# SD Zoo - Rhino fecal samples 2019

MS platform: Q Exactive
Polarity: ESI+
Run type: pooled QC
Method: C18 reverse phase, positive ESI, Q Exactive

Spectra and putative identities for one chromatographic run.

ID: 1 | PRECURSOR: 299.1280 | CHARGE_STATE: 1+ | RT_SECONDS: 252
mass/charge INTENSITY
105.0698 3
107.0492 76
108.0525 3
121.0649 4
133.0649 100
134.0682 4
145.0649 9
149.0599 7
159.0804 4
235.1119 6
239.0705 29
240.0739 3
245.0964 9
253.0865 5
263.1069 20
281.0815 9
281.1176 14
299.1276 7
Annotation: Putatively Enterolactone (C18H18O4, [M+H]+): c1cc(O)cc(CC2COC(=O)C2Cc2cccc(O)c2)c1 Stereochemistry is not determined. Belongs to Lignans, neolignans and related compounds > Furanoid lignans.
Fragment ions: 105.0698 C8H9+; 107.0492 C7H7O+; 121.0649 C8H9O+; 133.0649 C9H9O+; 145.0649 C10H9O+; 149.0599 C9H9O2+; 159.0804 C11H11O+; 235.1119 C17H15O+ (loss of CH2O2 + H2O); 245.0964 C18H13O+ (loss of 3 H2O); 263.1069 C18H15O2+ (loss of 2 H2O); 281.1176 C18H17O3+ (loss of H2O); 299.1276 C18H19O4+ (precursor)

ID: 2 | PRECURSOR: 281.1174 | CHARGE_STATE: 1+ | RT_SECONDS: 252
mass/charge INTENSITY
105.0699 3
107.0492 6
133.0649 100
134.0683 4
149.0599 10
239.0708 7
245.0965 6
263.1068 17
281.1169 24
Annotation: Composition C18H17O3+; not identified further. Likely class: Furanoid lignans.
Chance of each structure for C18H18O4 [M+H-H2O]+: Enterolactone, O=C1OCC(Cc2cccc(O)c2)C1Cc1cccc(O)c1, p=0.30; none of these, p=0.70
Fragment ions: 107.0492 C7H7O+; 133.0649 C9H9O+; 149.0599 C9H9O2+; 239.0708 C15H11O3+ (loss of C3H6); 245.0965 C18H13O+ (loss of 2 H2O); 263.1068 C18H15O2+ (loss of H2O); 281.1169 C18H17O3+ (precursor)

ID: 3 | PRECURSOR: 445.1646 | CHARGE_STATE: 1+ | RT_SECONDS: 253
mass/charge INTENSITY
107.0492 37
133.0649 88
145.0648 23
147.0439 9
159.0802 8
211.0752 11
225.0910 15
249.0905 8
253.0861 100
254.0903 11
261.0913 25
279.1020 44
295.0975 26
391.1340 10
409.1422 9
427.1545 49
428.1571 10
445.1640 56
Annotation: Composition C27H25O6+; not identified further.
Fragment ions: 107.0492 C7H7O+; 133.0649 C9H9O+; 145.0648 C10H9O+; 147.0439 C9H7O2+; 159.0802 C11H11O+; 211.0752 C14H11O2+; 225.0910 C15H13O2+; 249.0905 C17H13O2+; 253.0861 C16H13O3+; 261.0913 C18H13O2+; 279.1020 C18H15O3+; 295.0975 C18H15O4+; 391.1340 C27H19O3+ (loss of 3 H2O); 427.1545 C27H23O5+ (loss of H2O); 445.1640 C27H25O6+ (precursor)

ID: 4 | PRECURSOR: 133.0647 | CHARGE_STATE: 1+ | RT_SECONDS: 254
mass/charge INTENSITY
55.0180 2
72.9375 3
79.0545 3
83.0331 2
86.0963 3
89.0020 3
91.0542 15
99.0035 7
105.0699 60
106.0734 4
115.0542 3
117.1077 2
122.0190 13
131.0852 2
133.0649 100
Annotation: Composition C9H9O+; not identified further.
Fragment ions: 79.0545 C6H7+ (loss of C3H2O); 91.0542 C7H7+ (loss of C2H2O); 105.0699 C8H9+ (loss of CO); 115.0542 C9H7+ (loss of H2O); 133.0649 C9H9O+ (precursor)

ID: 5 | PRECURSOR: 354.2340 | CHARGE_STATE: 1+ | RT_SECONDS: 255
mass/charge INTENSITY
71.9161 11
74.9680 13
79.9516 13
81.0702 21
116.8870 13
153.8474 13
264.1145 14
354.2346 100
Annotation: Unassigned.

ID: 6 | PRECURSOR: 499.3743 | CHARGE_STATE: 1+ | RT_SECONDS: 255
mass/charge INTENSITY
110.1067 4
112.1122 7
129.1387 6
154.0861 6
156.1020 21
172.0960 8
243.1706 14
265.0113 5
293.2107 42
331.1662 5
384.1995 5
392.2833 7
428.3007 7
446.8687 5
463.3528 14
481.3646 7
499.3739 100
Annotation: Composition C27H51N2O6+; not identified further.
Fragment ions: 112.1122 C7H14N+; 129.1387 C7H17N2+; 154.0861 C8H12NO2+; 156.1020 C8H14NO2+; 172.0960 C8H14NO3+; 243.1706 C12H23N2O3+; 293.2107 C18H29O3+; 428.3007 C23H42NO6+ (loss of C4H9N); 463.3528 C27H47N2O4+ (loss of 2 H2O); 481.3646 C27H49N2O5+ (loss of H2O); 499.3739 C27H51N2O6+ (precursor)

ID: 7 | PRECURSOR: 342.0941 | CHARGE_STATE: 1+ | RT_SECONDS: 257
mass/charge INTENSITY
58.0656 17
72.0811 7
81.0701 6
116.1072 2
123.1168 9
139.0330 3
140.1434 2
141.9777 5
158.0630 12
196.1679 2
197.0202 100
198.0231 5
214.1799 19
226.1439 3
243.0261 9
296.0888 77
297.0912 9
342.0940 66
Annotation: Ion C14H20N3O3S2+, likely [M+H]+ of C14H19N3O3S2; structure open.
Chance of each structure for C14H19N3O3S2 [M+H]+: CCc1nc(C2=NC(C(=O)NC(C(=O)O)C(C)C)CS2)cs1 (in silico), p=0.11; none of these, p=0.89
Fragment ions: 58.0656 C3H8N+; 72.0811 C4H10N+; 81.0701 C6H9+; 123.1168 C9H15+; 141.9777 C5H4NS2+; 158.0630 C7H12NOS+; 197.0202 C8H9N2S2+; 243.0261 C9H11N2O2S2+ (loss of C5H9NO); 296.0888 C13H18N3OS2+ (loss of CH2O2); 342.0940 C14H20N3O3S2+ (precursor)

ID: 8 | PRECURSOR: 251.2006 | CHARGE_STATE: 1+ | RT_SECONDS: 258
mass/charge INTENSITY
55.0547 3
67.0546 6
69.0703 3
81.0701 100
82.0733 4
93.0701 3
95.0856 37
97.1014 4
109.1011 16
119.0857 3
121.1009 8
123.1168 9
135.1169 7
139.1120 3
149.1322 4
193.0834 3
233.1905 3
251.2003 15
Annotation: Ion C16H27O2+, likely [M+H]+ of C16H26O2; structure open.
Fragment ions: 67.0546 C5H7+; 81.0701 C6H9+; 95.0856 C7H11+; 97.1014 C7H13+; 109.1011 C8H13+; 121.1009 C9H13+; 123.1168 C9H15+; 135.1169 C10H15+; 149.1322 C11H17+; 251.2003 C16H27O2+ (precursor)

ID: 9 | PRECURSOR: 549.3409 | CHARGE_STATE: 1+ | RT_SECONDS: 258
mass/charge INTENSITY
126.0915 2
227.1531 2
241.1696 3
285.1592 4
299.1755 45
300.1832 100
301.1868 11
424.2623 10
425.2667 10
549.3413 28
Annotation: No annotation.

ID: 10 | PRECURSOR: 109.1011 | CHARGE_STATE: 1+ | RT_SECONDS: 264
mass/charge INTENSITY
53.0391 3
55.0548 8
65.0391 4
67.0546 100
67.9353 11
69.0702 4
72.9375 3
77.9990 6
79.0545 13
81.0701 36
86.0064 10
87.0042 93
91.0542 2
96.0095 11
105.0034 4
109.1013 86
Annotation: Composition C8H13+; not identified further.
Chance of each structure for C8H14O [M+H-H2O]+: bicyclo[4.2.0]octan-1-ol, OC12CCCCC1CC2, p=0.05; none of these, p=0.95
Fragment ions: 55.0548 C4H7+ (loss of C4H6); 67.0546 C5H7+ (loss of C3H6); 69.0702 C5H9+ (loss of C3H4); 79.0545 C6H7+ (loss of C2H6); 81.0701 C6H9+ (loss of C2H4); 109.1013 C8H13+ (precursor)

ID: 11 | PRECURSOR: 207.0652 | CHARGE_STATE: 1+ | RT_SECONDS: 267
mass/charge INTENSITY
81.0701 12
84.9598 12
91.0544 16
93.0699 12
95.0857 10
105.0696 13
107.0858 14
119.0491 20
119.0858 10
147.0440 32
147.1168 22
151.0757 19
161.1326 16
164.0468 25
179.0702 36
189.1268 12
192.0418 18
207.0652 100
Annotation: Composition C11H11O4+; not identified further.
Fragment ions: 91.0544 C7H7+; 93.0699 C7H9+; 105.0696 C8H9+; 107.0858 C8H11+ (loss of C3O4); 119.0491 C8H7O+ (loss of C3H4O3); 119.0858 C9H11+ (loss of C2O4); 147.0440 C9H7O2+ (loss of C2H4O2); 151.0757 C9H11O2+ (loss of C2O2); 164.0468 C9H8O3+•; 179.0702 C10H11O3+ (loss of CO); 192.0418 C10H8O4+•; 207.0652 C11H11O4+ (precursor)

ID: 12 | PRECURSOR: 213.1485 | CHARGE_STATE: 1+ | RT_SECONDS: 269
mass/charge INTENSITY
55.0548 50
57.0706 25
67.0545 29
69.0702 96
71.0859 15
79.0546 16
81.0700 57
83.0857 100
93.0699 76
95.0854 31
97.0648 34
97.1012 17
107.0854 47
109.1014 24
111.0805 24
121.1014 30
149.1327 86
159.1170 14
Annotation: Putatively Dodecanedioic acid (C12H22O4, [M+H-H2O]+): O=C(O)CCCCCCCCCCC(=O)O Lipid shorthand: FA 12:1;O2. The spectrum does not place double bonds or branches. Class: Fatty Acyls.
Fragment ions: 55.0548 C4H7+; 57.0706 C4H9+; 67.0545 C5H7+; 69.0702 C5H9+; 71.0859 C5H11+; 79.0546 C6H7+; 81.0700 C6H9+; 83.0857 C6H11+; 93.0699 C7H9+; 95.0854 C7H11+; 97.0648 C6H9O+; 97.1012 C7H13+; 107.0854 C8H11+; 109.1014 C8H13+; 111.0805 C7H11O+; 121.1014 C9H13+ (loss of C3H8O3); 149.1327 C11H17+ (loss of CH2O2 + H2O); 159.1170 C12H15+ (loss of 3 H2O)

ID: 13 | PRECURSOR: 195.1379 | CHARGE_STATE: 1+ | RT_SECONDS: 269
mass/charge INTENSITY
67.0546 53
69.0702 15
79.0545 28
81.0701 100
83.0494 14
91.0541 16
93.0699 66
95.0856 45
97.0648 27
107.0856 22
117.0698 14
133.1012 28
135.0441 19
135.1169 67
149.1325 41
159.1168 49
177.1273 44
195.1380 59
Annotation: Composition C12H19O2+; not identified further.
Fragment ions: 67.0546 C5H7+; 69.0702 C5H9+; 79.0545 C6H7+; 81.0701 C6H9+; 83.0494 C5H7O+; 91.0541 C7H7+; 93.0699 C7H9+; 95.0856 C7H11+; 97.0648 C6H9O+ (loss of C6H10O); 107.0856 C8H11+ (loss of C4H8O2); 117.0698 C9H9+ (loss of C3H10O2); 133.1012 C10H13+ (loss of C2H6O2); 135.1169 C10H15+ (loss of C2H4O2); 149.1325 C11H17+ (loss of CH2O2); 159.1168 C12H15+ (loss of 2 H2O); 177.1273 C12H17O+ (loss of H2O); 195.1380 C12H19O2+ (precursor)

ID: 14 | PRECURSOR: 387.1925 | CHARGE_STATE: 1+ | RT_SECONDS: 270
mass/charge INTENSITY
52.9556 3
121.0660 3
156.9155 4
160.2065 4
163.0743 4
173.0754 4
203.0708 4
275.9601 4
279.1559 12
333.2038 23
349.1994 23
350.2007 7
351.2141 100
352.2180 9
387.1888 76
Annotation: Unknown.

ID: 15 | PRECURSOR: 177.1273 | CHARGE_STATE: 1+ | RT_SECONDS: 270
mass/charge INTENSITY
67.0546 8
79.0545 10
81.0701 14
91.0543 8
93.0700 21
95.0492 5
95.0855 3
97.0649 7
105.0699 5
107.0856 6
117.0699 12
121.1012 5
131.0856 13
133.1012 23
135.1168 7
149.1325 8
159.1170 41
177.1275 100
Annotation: Composition C12H17O+; not identified further.
Fragment ions: 67.0546 C5H7+; 79.0545 C6H7+ (loss of C6H10O); 81.0701 C6H9+ (loss of C6H8O); 91.0543 C7H7+ (loss of C5H10O); 93.0700 C7H9+ (loss of C5H8O); 95.0492 C6H7O+ (loss of C6H10); 95.0855 C7H11+ (loss of C5H6O); 97.0649 C6H9O+ (loss of C6H8); 105.0699 C8H9+ (loss of C4H8O); 107.0856 C8H11+ (loss of C4H6O); 117.0699 C9H9+ (loss of C3H8O); 121.1012 C9H13+ (loss of C3H4O); 131.0856 C10H11+ (loss of C2H6O); 133.1012 C10H13+ (loss of C2H4O); 135.1168 C10H15+ (loss of C2H2O); 149.1325 C11H17+ (loss of CO); 159.1170 C12H15+ (loss of H2O); 177.1275 C12H17O+ (precursor)

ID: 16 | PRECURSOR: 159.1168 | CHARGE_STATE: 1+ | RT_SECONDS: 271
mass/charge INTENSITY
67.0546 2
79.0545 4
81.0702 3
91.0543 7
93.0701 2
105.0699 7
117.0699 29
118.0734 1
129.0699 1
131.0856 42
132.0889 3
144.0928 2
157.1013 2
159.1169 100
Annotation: Composition C12H15+; not identified further.
Fragment ions: 67.0546 C5H7+ (loss of C7H8); 79.0545 C6H7+ (loss of C6H8); 81.0702 C6H9+ (loss of C6H6); 91.0543 C7H7+ (loss of C5H8); 93.0701 C7H9+ (loss of C5H6); 105.0699 C8H9+ (loss of C4H6); 117.0699 C9H9+ (loss of C3H6); 131.0856 C10H11+ (loss of C2H4); 159.1169 C12H15+ (precursor)

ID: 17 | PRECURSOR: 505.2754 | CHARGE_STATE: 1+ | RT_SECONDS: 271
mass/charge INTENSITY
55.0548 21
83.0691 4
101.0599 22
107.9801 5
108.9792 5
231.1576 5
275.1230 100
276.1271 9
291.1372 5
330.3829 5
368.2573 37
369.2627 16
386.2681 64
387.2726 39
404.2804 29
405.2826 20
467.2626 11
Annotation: Unassigned.

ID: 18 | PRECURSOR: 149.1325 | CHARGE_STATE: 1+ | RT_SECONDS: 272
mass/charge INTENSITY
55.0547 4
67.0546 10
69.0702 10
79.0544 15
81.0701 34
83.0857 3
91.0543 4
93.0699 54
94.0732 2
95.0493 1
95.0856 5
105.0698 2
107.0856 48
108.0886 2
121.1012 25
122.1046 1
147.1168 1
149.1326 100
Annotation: Composition C11H17+; not identified further. Possibly an in-source product of 12.
Fragment ions: 55.0547 C4H7+ (loss of C7H10); 67.0546 C5H7+ (loss of C6H10); 69.0702 C5H9+ (loss of C6H8); 79.0544 C6H7+ (loss of C5H10); 81.0701 C6H9+ (loss of C5H8); 83.0857 C6H11+ (loss of C5H6); 91.0543 C7H7+ (loss of C4H10); 93.0699 C7H9+ (loss of C4H8); 95.0856 C7H11+ (loss of C4H6); 107.0856 C8H11+ (loss of C3H6); 121.1012 C9H13+ (loss of C2H4); 149.1326 C11H17+ (precursor)

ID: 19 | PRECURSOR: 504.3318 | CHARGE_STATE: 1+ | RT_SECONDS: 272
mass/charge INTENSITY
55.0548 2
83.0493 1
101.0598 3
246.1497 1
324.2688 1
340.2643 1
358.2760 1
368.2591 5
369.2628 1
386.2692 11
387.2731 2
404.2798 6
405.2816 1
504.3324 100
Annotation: Tentative composition C29H46NO6+.
Fragment ions: 55.0548 C4H7+; 83.0493 C5H7O+; 101.0598 C5H9O2+; 246.1497 C15H20NO2+; 324.2688 C23H34N+; 340.2643 C23H34NO+; 368.2591 C24H34NO2+; 386.2692 C24H36NO3+; 404.2798 C24H38NO4+; 504.3324 C29H46NO6+ (precursor)

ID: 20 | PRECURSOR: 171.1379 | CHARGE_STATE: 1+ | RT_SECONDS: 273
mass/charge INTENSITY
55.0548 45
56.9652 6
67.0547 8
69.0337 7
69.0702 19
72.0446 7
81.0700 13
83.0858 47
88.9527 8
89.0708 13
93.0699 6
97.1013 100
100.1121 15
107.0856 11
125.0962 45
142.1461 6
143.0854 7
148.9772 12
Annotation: Composition C10H19O2+; not identified further.
Fragment ions: 55.0548 C4H7+; 67.0547 C5H7+; 69.0337 C4H5O+; 69.0702 C5H9+; 81.0700 C6H9+ (loss of C4H10O2); 83.0858 C6H11+ (loss of C4H8O2); 93.0699 C7H9+ (loss of C3H10O2); 97.1013 C7H13+ (loss of C3H6O2); 107.0856 C8H11+ (loss of C2H8O2); 125.0962 C8H13O+ (loss of C2H6O)
